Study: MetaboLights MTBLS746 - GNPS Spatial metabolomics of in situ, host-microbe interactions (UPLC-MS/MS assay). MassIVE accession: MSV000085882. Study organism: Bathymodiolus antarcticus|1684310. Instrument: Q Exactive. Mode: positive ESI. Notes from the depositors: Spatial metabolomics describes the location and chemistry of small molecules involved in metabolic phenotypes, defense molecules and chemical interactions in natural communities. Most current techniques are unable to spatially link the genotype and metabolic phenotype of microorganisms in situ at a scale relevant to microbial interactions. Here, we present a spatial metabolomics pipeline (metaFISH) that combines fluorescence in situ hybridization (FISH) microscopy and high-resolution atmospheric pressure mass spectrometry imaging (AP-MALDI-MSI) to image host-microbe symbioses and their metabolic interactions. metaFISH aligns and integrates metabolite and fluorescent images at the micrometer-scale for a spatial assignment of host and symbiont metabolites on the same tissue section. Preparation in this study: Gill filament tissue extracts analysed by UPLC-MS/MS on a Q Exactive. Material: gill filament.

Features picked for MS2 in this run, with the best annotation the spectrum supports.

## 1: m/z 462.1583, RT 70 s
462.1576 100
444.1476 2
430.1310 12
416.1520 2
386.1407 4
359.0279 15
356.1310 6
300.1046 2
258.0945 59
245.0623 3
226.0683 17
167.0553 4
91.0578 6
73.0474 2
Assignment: Unassigned.

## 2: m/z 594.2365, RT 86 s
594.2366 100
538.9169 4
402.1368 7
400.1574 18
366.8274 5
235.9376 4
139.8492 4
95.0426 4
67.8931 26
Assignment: No annotation.

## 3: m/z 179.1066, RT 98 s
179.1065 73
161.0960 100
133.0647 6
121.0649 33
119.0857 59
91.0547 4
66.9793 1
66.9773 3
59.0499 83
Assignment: The ion is C11H15O2+. Class: Organooxygen compounds.
Peaks:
m/z 59.0499 C3H7O+ loss of C8H8O
m/z 119.0857 C9H11+ loss of C2H4O2
m/z 121.0649 C8H9O+ loss of C3H6O
m/z 133.0647 C9H9O+ loss of C2H6O
m/z 161.0960 C11H13O+ loss of H2O
m/z 179.1065 precursor

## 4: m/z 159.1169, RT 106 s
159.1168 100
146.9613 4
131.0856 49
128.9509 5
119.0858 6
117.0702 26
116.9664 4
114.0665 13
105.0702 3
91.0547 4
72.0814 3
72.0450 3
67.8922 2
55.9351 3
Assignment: The ion is C12H15+.
Peaks:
m/z 91.0547 C7H7+ loss of C5H8
m/z 105.0702 C8H9+ loss of C4H6
m/z 117.0702 C9H9+ loss of C3H6
m/z 119.0858 C9H11+ loss of C3H4
m/z 131.0856 C10H11+ loss of C2H4
m/z 159.1168 precursor

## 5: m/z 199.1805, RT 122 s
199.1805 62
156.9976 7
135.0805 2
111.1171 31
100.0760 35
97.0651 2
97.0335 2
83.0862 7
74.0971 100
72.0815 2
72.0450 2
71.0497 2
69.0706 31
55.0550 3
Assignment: Ion C11H23N2O+, likely [M+H]+ of C11H22N2O; structure open.
Candidates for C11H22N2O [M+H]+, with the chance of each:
3-cyclohexyl-1,1-diethylurea, CCN(CC)C(=O)NC1CCCCC1, p=16%
none of these, p=84%
Peaks:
m/z 69.0706 C5H9+ loss of C6H14N2O
m/z 74.0971 C4H12N+ loss of C7H11NO
m/z 83.0862 C6H11+ loss of C5H12N2O
m/z 100.0760 C5H10NO+ loss of C6H13N
m/z 111.1171 C8H15+ loss of C3H8N2O
m/z 199.1805 precursor

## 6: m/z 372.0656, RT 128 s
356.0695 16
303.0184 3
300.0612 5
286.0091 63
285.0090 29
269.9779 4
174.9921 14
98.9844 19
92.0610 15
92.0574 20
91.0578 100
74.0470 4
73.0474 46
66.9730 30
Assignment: Unknown.

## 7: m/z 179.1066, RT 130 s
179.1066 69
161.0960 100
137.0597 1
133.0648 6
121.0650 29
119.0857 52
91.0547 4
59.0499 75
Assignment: Ion C11H15O2+, likely [M+H]+ of C11H14O2; structure open.
Candidates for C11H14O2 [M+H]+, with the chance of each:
1-[4-(2-hydroxypropan-2-yl)phenyl]ethanone, CC(=O)c1ccc(C(C)(C)O)cc1, p=31%
1-[3-(2-hydroxypropan-2-yl)phenyl]ethanone, CC(=O)c1cccc(C(C)(C)O)c1, p=8%
none of these, p=61%
Peaks:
m/z 59.0499 C3H7O+ loss of C8H8O
m/z 91.0547 C7H7+ loss of C4H8O2
m/z 119.0857 C9H11+ loss of C2H4O2
m/z 121.0650 C8H9O+ loss of C3H6O
m/z 133.0648 C9H9O+ loss of C2H6O
m/z 161.0960 C11H13O+ loss of H2O
m/z 179.1066 precursor

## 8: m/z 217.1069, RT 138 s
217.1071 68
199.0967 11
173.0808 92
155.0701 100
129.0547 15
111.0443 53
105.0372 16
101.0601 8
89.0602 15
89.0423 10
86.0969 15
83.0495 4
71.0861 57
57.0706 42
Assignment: Level 4: C10H17O5+.
Peaks:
m/z 57.0706 C4H9+ loss of C6H8O5
m/z 71.0861 C5H11+ loss of C5H6O5
m/z 89.0602 C4H9O2+ loss of C6H8O3
m/z 101.0601 C5H9O2+ loss of C5H8O3
m/z 111.0443 C6H7O2+ loss of C4H10O3
m/z 129.0547 C6H9O3+ loss of C4H8O2
m/z 155.0701 C8H11O3+ loss of C2H6O2
m/z 173.0808 C8H13O4+ loss of C2H4O
m/z 199.0967 C10H15O4+ loss of H2O
m/z 217.1071 precursor

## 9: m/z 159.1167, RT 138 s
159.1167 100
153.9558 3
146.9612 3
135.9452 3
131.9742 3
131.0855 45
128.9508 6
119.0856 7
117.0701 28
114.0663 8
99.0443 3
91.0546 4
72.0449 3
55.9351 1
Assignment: The ion is C12H15+.
Peaks:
m/z 91.0546 C7H7+ loss of C5H8
m/z 117.0701 C9H9+ loss of C3H6
m/z 119.0856 C9H11+ loss of C3H4
m/z 131.0855 C10H11+ loss of C2H4
m/z 159.1167 precursor

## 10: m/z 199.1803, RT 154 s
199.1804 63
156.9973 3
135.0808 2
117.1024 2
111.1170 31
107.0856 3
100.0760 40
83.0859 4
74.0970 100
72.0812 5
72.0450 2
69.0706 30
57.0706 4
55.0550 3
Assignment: Ion C11H23N2O+, likely [M+H]+ of C11H22N2O; structure open.
Candidates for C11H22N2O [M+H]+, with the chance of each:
3-cyclohexyl-1,1-diethylurea, CCN(CC)C(=O)NC1CCCCC1, p=15%
none of these, p=85%
Peaks:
m/z 69.0706 C5H9+ loss of C6H14N2O
m/z 72.0812 C4H10N+ loss of C7H13NO
m/z 74.0970 C4H12N+ loss of C7H11NO
m/z 100.0760 C5H10NO+ loss of C6H13N
m/z 111.1170 C8H15+ loss of C3H8N2O
m/z 199.1804 precursor

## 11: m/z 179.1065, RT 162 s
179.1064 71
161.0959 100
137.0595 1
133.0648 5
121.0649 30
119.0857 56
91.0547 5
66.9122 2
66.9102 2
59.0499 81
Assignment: The ion is C11H15O2+.
Peaks:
m/z 59.0499 C3H7O+ loss of C8H8O
m/z 91.0547 C7H7+ loss of C4H8O2
m/z 119.0857 C9H11+ loss of C2H4O2
m/z 121.0649 C8H9O+ loss of C3H6O
m/z 133.0648 C9H9O+ loss of C2H6O
m/z 161.0959 C11H13O+ loss of H2O
m/z 179.1064 precursor

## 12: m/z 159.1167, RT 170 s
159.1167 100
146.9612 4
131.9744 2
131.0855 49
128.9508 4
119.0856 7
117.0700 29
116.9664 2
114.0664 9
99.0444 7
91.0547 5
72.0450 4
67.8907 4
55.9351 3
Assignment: The ion is C12H15+.
Peaks:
m/z 91.0547 C7H7+ loss of C5H8
m/z 117.0700 C9H9+ loss of C3H6
m/z 119.0856 C9H11+ loss of C3H4
m/z 131.0855 C10H11+ loss of C2H4
m/z 159.1167 precursor
